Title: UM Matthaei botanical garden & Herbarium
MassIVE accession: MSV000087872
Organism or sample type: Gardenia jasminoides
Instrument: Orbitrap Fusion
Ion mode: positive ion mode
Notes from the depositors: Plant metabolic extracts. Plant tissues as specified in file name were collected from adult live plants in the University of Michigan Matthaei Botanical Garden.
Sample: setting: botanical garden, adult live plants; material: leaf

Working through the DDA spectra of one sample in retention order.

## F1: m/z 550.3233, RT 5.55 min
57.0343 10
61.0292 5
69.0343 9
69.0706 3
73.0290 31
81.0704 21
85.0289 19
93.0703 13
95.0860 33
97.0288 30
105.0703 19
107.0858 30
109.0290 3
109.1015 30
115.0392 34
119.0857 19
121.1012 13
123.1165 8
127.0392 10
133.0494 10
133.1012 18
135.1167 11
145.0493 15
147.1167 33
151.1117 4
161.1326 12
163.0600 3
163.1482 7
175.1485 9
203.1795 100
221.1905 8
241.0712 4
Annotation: Level 3: related to the [M+NH4]+ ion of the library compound, CC(O)C=CC1C(C)CC(OC2OC(COC3OCC(O)(CO)C3O)C(O)C(O)C2O)CC1(C)C, with +C2H2 (+26.0157 Da). 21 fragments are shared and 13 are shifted. So [M+NH4]+ of C26H44O11. Most simply C2H2 more (two carbons and a double bond), position undetermined. The link is tentative.
Fragment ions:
  m/z 241.0712 C11H13O6+
  m/z 221.1905 C15H25O+
  m/z 203.1795 C15H23+
  m/z 175.1485 C13H19+
  m/z 163.1482 C12H19+
  m/z 163.0600 C6H11O5+
  m/z 161.1326 C12H17+
  m/z 147.1167 C11H15+
  m/z 145.0493 C6H9O4+
  m/z 135.1167 C10H15+
  m/z 133.1012 C10H13+
  m/z 133.0494 C5H9O4+
  m/z 127.0392 C6H7O3+
  m/z 123.1165 C9H15+
  m/z 121.1012 C9H13+
  m/z 119.0857 C9H11+
  m/z 115.0392 C5H7O3+
  m/z 109.1015 C8H13+
  m/z 107.0858 C8H11+
  m/z 105.0703 C8H9+
  m/z 97.0288 C5H5O2+
  m/z 95.0860 C7H11+
  m/z 93.0703 C7H9+
  m/z 85.0289 C4H5O2+
  m/z 81.0704 C6H9+
  m/z 69.0706 C5H9+
  m/z 69.0343 C4H5O+
  m/z 57.0343 C3H5O+

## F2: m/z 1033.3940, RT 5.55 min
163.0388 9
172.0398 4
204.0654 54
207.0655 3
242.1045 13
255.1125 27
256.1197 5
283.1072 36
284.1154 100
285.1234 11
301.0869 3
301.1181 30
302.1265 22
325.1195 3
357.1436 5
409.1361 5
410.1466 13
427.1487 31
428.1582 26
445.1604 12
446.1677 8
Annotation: Not annotated.

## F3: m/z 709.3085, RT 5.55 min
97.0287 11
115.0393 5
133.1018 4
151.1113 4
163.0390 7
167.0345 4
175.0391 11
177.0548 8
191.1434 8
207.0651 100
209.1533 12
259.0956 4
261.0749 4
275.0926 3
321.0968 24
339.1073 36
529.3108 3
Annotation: Likely formula C35H48O15 ([M+H]+, ion C35H49O15+). Estimated probability 0.93.
Fragment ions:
  m/z 339.1073 C16H19O8+
  m/z 321.0968 C16H17O7+
  m/z 261.0749 C14H13O5+
  m/z 209.1533 C13H21O2+
  m/z 207.0651 C11H11O4+
  m/z 191.1434 C13H19O+
  m/z 177.0548 C10H9O3+
  m/z 175.0391 C10H7O3+
  m/z 167.0345 C8H7O4+
  m/z 163.0390 C9H7O3+
  m/z 115.0393 C5H7O3+
  m/z 97.0287 C5H5O2+
Chance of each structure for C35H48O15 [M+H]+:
  COc1cc(C=CC(=O)OCC2(O)COC(OC3C(OC(C)C=CC4C(C)=CC(=O)CC4(C)C)OC(CO)C(O)C3O)C2O)cc(OC)c1O (in silico) (0.15)
  other (0.85)

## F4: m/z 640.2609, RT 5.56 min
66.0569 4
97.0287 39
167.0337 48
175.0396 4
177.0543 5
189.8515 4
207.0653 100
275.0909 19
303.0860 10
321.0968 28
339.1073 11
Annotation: Likely formula C30H38O14 ([M+NH4]+, ion C30H42NO14+). Class: Cinnamic acids and derivatives. Estimated probability 0.98.
Fragment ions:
  m/z 339.1073 C16H19O8+
  m/z 321.0968 C16H17O7+
  m/z 303.0860 C16H15O6+
  m/z 275.0909 C15H15O5+
  m/z 207.0653 C11H11O4+
  m/z 177.0543 C10H9O3+
  m/z 175.0396 C10H7O3+
  m/z 167.0337 C8H7O4+
  m/z 97.0287 C5H5O2+
Chance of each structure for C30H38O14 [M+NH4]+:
  COc1cc(C=CC(=O)OCC2(O)COC(OCC3OC(OCCc4ccccc4)C(O)C(O)C3O)C2O)cc(OC)c1O (in silico) (0.11)
  other (0.89)

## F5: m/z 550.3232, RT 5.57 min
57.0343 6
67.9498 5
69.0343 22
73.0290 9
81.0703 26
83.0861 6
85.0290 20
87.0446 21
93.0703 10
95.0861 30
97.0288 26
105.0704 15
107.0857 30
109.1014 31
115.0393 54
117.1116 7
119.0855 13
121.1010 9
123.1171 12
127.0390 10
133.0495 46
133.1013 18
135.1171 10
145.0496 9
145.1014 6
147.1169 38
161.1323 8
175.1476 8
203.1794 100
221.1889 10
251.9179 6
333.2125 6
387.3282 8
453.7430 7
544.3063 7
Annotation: Likely formula C26H44O11 ([M+NH4]+, ion C26H48NO11+). Class: Prenol lipids. Estimated probability 0.98.
Fragment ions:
  m/z 203.1794 C15H23+
  m/z 175.1476 C13H19+
  m/z 161.1323 C12H17+
  m/z 147.1169 C11H15+
  m/z 145.1014 C11H13+
  m/z 145.0496 C6H9O4+
  m/z 135.1171 C10H15+
  m/z 133.1013 C10H13+
  m/z 133.0495 C5H9O4+
  m/z 127.0390 C6H7O3+
  m/z 123.1171 C9H15+
  m/z 121.1010 C9H13+
  m/z 119.0855 C9H11+
  m/z 115.0393 C5H7O3+
  m/z 109.1014 C8H13+
  m/z 107.0857 C8H11+
  m/z 105.0704 C8H9+
  m/z 97.0288 C5H5O2+
  m/z 95.0861 C7H11+
  m/z 93.0703 C7H9+
  m/z 87.0446 C4H7O2+
  m/z 85.0290 C4H5O2+
  m/z 83.0861 C6H11+
  m/z 81.0703 C6H9+
  m/z 73.0290 C3H5O2+
  m/z 69.0343 C4H5O+
  m/z 57.0343 C3H5O+

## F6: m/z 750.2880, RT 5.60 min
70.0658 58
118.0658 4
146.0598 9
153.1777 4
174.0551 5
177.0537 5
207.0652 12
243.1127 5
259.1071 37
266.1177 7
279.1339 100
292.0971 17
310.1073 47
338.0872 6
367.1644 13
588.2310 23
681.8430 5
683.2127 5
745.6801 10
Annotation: No confident match or formula.

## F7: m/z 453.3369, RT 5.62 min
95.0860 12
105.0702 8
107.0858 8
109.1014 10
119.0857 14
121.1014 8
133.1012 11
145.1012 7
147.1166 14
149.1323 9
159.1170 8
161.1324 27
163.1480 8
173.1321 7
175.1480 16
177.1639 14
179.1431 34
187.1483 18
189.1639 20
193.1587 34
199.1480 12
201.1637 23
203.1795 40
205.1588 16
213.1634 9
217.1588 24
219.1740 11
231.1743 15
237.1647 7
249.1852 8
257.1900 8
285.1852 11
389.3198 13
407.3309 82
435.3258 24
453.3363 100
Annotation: Ion formula C30H45O3+; adduct and structure open. Class: Prenol lipids. Possibly formed in the source. Estimated probability 1.00.
Fragment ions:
  m/z 453.3363 precursor
  m/z 435.3258 C30H43O2+ loss of H2O
  m/z 407.3309 C29H43O+ loss of CH2O2
  m/z 389.3198 C29H41+ loss of CH2O2 + H2O
  m/z 285.1852 C19H25O2+ loss of C11H20O
  m/z 257.1900 C18H25O+ loss of C12H20O2
  m/z 249.1852 C16H25O2+
  m/z 237.1647 C18H21+
  m/z 231.1743 C16H23O+
  m/z 219.1740 C15H23O+
  m/z 217.1588 C15H21O+
  m/z 213.1634 C16H21+
  m/z 205.1588 C14H21O+
  m/z 203.1795 C15H23+
  m/z 201.1637 C15H21+
  m/z 199.1480 C15H19+
  m/z 193.1587 C13H21O+
  m/z 189.1639 C14H21+
  m/z 187.1483 C14H19+
  m/z 179.1431 C12H19O+
  m/z 177.1639 C13H21+
  m/z 175.1480 C13H19+
  m/z 173.1321 C13H17+
  m/z 163.1480 C12H19+
  m/z 161.1324 C12H17+
  m/z 159.1170 C12H15+
  m/z 149.1323 C11H17+
  m/z 147.1166 C11H15+
  m/z 145.1012 C11H13+
  m/z 133.1012 C10H13+
  m/z 121.1014 C9H13+
  m/z 119.0857 C9H11+
  m/z 109.1014 C8H13+
  m/z 107.0858 C8H11+
  m/z 105.0702 C8H9+
  m/z 95.0860 C7H11+

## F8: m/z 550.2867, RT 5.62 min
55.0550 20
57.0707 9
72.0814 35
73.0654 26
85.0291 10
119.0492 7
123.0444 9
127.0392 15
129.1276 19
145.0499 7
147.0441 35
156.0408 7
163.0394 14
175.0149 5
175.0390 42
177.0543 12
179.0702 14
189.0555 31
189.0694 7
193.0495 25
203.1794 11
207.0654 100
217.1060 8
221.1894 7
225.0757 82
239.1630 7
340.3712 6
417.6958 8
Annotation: Ion formula C25H44NO12+; adduct and structure open. Class: Prenol lipids. Estimated probability 0.95.
Fragment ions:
  m/z 225.0757 C11H13O5+
  m/z 221.1894 C15H25O+
  m/z 207.0654 C11H11O4+
  m/z 203.1794 C15H23+
  m/z 193.0495 C10H9O4+
  m/z 189.0694 C15H9+
  m/z 189.0555 C11H9O3+
  m/z 179.0702 C10H11O3+
  m/z 177.0543 C10H9O3+
  m/z 175.0390 C10H7O3+
  m/z 163.0394 C9H7O3+
  m/z 147.0441 C9H7O2+
  m/z 145.0499 C6H9O4+
  m/z 129.1276 C8H17O+
  m/z 127.0392 C6H7O3+
  m/z 123.0444 C7H7O2+
  m/z 119.0492 C8H7O+
  m/z 85.0291 C4H5O2+
  m/z 73.0654 C4H9O+
  m/z 57.0707 C4H9+
  m/z 55.0550 C4H7+

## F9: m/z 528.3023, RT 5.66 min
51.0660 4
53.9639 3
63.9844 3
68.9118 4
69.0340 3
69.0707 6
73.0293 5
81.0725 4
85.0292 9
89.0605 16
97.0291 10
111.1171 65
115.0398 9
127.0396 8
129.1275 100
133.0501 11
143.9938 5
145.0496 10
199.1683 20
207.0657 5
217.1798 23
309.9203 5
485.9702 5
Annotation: Likely formula C23H42O12 ([M+NH4]+, ion C23H46NO12+). Class: Fatty Acyls. Estimated probability 0.96.
Fragment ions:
  m/z 217.1798 C12H25O3+
  m/z 207.0657 C11H11O4+
  m/z 145.0496 C6H9O4+
  m/z 133.0501 C5H9O4+
  m/z 129.1275 C8H17O+
  m/z 127.0396 C6H7O3+
  m/z 115.0398 C5H7O3+
  m/z 111.1171 C8H15+
  m/z 97.0291 C5H5O2+
  m/z 89.0605 C4H9O2+
  m/z 85.0292 C4H5O2+
  m/z 73.0293 C3H5O2+
  m/z 69.0707 C5H9+

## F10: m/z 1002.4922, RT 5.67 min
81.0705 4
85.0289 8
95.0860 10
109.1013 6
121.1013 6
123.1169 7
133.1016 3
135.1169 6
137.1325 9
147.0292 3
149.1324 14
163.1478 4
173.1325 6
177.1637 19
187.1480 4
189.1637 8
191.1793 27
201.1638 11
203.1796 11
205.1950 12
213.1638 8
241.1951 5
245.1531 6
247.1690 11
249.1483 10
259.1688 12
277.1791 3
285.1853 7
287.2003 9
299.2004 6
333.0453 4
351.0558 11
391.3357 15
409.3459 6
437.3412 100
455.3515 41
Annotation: Likely formula C48H72O21 ([M+NH4]+, ion C48H76NO21+). Estimated probability 0.97.
Fragment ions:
  m/z 455.3515 C30H47O3+
  m/z 437.3412 C30H45O2+
  m/z 409.3459 C29H45O+
  m/z 391.3357 C29H43+
  m/z 351.0558 C12H15O12+
  m/z 333.0453 C12H13O11+
  m/z 299.2004 C20H27O2+
  m/z 287.2003 C19H27O2+
  m/z 285.1853 C19H25O2+
  m/z 259.1688 C17H23O2+
  m/z 249.1483 C15H21O3+
  m/z 247.1690 C16H23O2+
  m/z 245.1531 C16H21O2+
  m/z 241.1951 C18H25+
  m/z 213.1638 C16H21+
  m/z 205.1950 C15H25+
  m/z 203.1796 C15H23+
  m/z 201.1638 C15H21+
  m/z 191.1793 C14H23+
  m/z 189.1637 C14H21+
  m/z 187.1480 C14H19+
  m/z 177.1637 C13H21+
  m/z 173.1325 C13H17+
  m/z 149.1324 C11H17+
  m/z 137.1325 C10H17+
  m/z 135.1169 C10H15+
  m/z 123.1169 C9H15+
  m/z 121.1013 C9H13+
  m/z 109.1013 C8H13+
  m/z 95.0860 C7H11+
  m/z 85.0289 C4H5O2+

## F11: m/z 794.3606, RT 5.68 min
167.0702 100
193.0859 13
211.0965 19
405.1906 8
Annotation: No annotation.

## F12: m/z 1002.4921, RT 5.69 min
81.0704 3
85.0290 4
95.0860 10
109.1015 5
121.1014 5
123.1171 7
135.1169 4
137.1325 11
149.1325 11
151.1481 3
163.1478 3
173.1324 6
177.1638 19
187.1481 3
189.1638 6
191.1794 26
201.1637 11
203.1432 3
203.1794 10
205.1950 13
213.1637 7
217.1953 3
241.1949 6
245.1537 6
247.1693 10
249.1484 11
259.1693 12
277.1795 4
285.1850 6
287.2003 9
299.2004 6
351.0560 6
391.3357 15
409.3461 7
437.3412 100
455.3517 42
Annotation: Likely formula C48H72O21 ([M+NH4]+, ion C48H76NO21+). Estimated probability 0.97.
Fragment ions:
  m/z 455.3517 C30H47O3+
  m/z 437.3412 C30H45O2+
  m/z 409.3461 C29H45O+
  m/z 391.3357 C29H43+
  m/z 351.0560 C12H15O12+
  m/z 299.2004 C20H27O2+
  m/z 287.2003 C19H27O2+
  m/z 285.1850 C19H25O2+
  m/z 259.1693 C17H23O2+
  m/z 249.1484 C15H21O3+
  m/z 247.1693 C16H23O2+
  m/z 245.1537 C16H21O2+
  m/z 241.1949 C18H25+
  m/z 213.1637 C16H21+
  m/z 205.1950 C15H25+
  m/z 203.1794 C15H23+
  m/z 201.1637 C15H21+
  m/z 191.1794 C14H23+
  m/z 189.1638 C14H21+
  m/z 177.1638 C13H21+
  m/z 173.1324 C13H17+
  m/z 149.1325 C11H17+
  m/z 137.1325 C10H17+
  m/z 135.1169 C10H15+
  m/z 123.1171 C9H15+
  m/z 121.1014 C9H13+
  m/z 109.1015 C8H13+
  m/z 95.0860 C7H11+

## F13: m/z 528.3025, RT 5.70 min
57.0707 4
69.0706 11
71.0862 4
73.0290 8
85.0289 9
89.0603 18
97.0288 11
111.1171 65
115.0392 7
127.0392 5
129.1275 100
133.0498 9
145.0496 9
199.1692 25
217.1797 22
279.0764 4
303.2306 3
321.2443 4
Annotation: Likely formula C23H42O12 ([M+NH4]+, ion C23H46NO12+). Class: Fatty Acyls. Estimated probability 0.95.
Fragment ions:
  m/z 217.1797 C12H25O3+
  m/z 199.1692 C12H23O2+
  m/z 145.0496 C6H9O4+
  m/z 133.0498 C5H9O4+
  m/z 129.1275 C8H17O+
  m/z 127.0392 C6H7O3+
  m/z 115.0392 C5H7O3+
  m/z 111.1171 C8H15+
  m/z 97.0288 C5H5O2+
  m/z 89.0603 C4H9O2+
  m/z 85.0289 C4H5O2+
  m/z 73.0290 C3H5O2+
  m/z 69.0706 C5H9+
  m/z 57.0707 C4H9+

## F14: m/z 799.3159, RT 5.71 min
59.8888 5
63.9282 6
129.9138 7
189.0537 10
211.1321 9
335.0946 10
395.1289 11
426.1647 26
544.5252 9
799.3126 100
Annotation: Unknown.

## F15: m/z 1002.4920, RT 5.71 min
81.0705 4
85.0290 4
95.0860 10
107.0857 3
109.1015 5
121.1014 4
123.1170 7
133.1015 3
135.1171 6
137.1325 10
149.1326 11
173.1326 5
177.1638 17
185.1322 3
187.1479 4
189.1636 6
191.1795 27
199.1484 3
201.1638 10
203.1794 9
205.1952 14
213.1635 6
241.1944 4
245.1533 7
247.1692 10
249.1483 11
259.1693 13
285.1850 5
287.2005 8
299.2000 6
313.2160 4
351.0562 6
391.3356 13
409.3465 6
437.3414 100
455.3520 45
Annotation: Likely formula C48H72O21 ([M+NH4]+, ion C48H76NO21+). Estimated probability 0.97.
Fragment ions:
  m/z 455.3520 C30H47O3+
  m/z 437.3414 C30H45O2+
  m/z 409.3465 C29H45O+
  m/z 391.3356 C29H43+
  m/z 351.0562 C12H15O12+
  m/z 299.2000 C20H27O2+
  m/z 287.2005 C19H27O2+
  m/z 285.1850 C19H25O2+
  m/z 259.1693 C17H23O2+
  m/z 249.1483 C15H21O3+
  m/z 247.1692 C16H23O2+
  m/z 245.1533 C16H21O2+
  m/z 241.1944 C18H25+
  m/z 213.1635 C16H21+
  m/z 205.1952 C15H25+
  m/z 203.1794 C15H23+
  m/z 201.1638 C15H21+
  m/z 191.1795 C14H23+
  m/z 189.1636 C14H21+
  m/z 177.1638 C13H21+
  m/z 173.1326 C13H17+
  m/z 149.1326 C11H17+
  m/z 137.1325 C10H17+
  m/z 135.1171 C10H15+
  m/z 123.1170 C9H15+
  m/z 121.1014 C9H13+
  m/z 109.1015 C8H13+
  m/z 95.0860 C7H11+
  m/z 85.0290 C4H5O2+

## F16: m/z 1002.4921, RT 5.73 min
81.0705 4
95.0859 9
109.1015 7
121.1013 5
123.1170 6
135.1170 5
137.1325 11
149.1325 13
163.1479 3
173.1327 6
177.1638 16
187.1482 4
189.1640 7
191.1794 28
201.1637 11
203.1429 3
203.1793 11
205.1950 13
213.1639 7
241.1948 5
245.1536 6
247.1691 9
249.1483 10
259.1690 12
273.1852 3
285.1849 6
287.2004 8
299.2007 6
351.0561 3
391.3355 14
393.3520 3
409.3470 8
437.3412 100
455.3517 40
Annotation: Likely formula C48H72O21 ([M+NH4]+, ion C48H76NO21+). Estimated probability 0.97.
Fragment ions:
  m/z 455.3517 C30H47O3+
  m/z 437.3412 C30H45O2+
  m/z 409.3470 C29H45O+
  m/z 391.3355 C29H43+
  m/z 299.2007 C20H27O2+
  m/z 287.2004 C19H27O2+
  m/z 285.1849 C19H25O2+
  m/z 259.1690 C17H23O2+
  m/z 249.1483 C15H21O3+
  m/z 247.1691 C16H23O2+
  m/z 245.1536 C16H21O2+
  m/z 241.1948 C18H25+
  m/z 213.1639 C16H21+
  m/z 205.1950 C15H25+
  m/z 203.1793 C15H23+
  m/z 201.1637 C15H21+
  m/z 191.1794 C14H23+
  m/z 189.1640 C14H21+
  m/z 177.1638 C13H21+
  m/z 173.1327 C13H17+
  m/z 149.1325 C11H17+
  m/z 137.1325 C10H17+
  m/z 135.1170 C10H15+
  m/z 123.1170 C9H15+
  m/z 121.1013 C9H13+
  m/z 109.1015 C8H13+
  m/z 95.0859 C7H11+
  m/z 81.0705 C6H9+

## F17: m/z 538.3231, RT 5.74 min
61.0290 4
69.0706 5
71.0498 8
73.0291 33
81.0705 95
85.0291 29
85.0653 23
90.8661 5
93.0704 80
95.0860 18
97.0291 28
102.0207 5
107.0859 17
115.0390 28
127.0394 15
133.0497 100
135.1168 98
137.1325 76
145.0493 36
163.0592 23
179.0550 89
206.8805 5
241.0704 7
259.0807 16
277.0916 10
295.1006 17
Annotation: Likely formula C25H44O11 ([M+NH4]+, ion C25H48NO11+). Estimated probability 0.99.
Fragment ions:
  m/z 277.0916 C11H17O8+
  m/z 259.0807 C11H15O7+
  m/z 241.0704 C11H13O6+
  m/z 179.0550 C6H11O6+
  m/z 163.0592 C6H11O5+
  m/z 145.0493 C6H9O4+
  m/z 137.1325 C10H17+
  m/z 135.1168 C10H15+
  m/z 133.0497 C5H9O4+
  m/z 127.0394 C6H7O3+
  m/z 115.0390 C5H7O3+
  m/z 107.0859 C8H11+
  m/z 97.0291 C5H5O2+
  m/z 95.0860 C7H11+
  m/z 93.0704 C7H9+
  m/z 85.0653 C5H9O+
  m/z 85.0291 C4H5O2+
  m/z 81.0705 C6H9+
  m/z 73.0291 C3H5O2+
  m/z 71.0498 C4H7O+
  m/z 69.0706 C5H9+
  m/z 61.0290 C2H5O2+

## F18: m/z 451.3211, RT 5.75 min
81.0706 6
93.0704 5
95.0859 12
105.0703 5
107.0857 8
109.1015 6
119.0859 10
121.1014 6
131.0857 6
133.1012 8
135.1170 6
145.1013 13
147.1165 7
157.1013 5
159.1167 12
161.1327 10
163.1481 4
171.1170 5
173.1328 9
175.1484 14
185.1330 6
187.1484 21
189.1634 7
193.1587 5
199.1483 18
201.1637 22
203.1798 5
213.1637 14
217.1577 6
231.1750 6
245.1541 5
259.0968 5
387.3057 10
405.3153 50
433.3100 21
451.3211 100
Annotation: Ion formula C30H43O3+; adduct and structure open. Class: Prenol lipids. Estimated probability 1.00.
Fragment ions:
  m/z 451.3211 precursor
  m/z 433.3100 C30H41O2+ loss of H2O
  m/z 405.3153 C29H41O+ loss of CH2O2
  m/z 387.3057 C29H39+ loss of CH2O2 + H2O
  m/z 245.1541 C16H21O2+
  m/z 231.1750 C16H23O+
  m/z 213.1637 C16H21+
  m/z 203.1798 C15H23+
  m/z 201.1637 C15H21+
  m/z 199.1483 C15H19+
  m/z 193.1587 C13H21O+
  m/z 189.1634 C14H21+
  m/z 187.1484 C14H19+
  m/z 185.1330 C14H17+
  m/z 175.1484 C13H19+
  m/z 173.1328 C13H17+
  m/z 171.1170 C13H15+
  m/z 163.1481 C12H19+
  m/z 161.1327 C12H17+
  m/z 159.1167 C12H15+
  m/z 157.1013 C12H13+
  m/z 147.1165 C11H15+
  m/z 145.1013 C11H13+
  m/z 135.1170 C10H15+
  m/z 133.1012 C10H13+
  m/z 131.0857 C10H11+
  m/z 121.1014 C9H13+
  m/z 119.0859 C9H11+
  m/z 109.1015 C8H13+
  m/z 107.0857 C8H11+
  m/z 105.0703 C8H9+
  m/z 95.0859 C7H11+
  m/z 93.0704 C7H9+
  m/z 81.0706 C6H9+
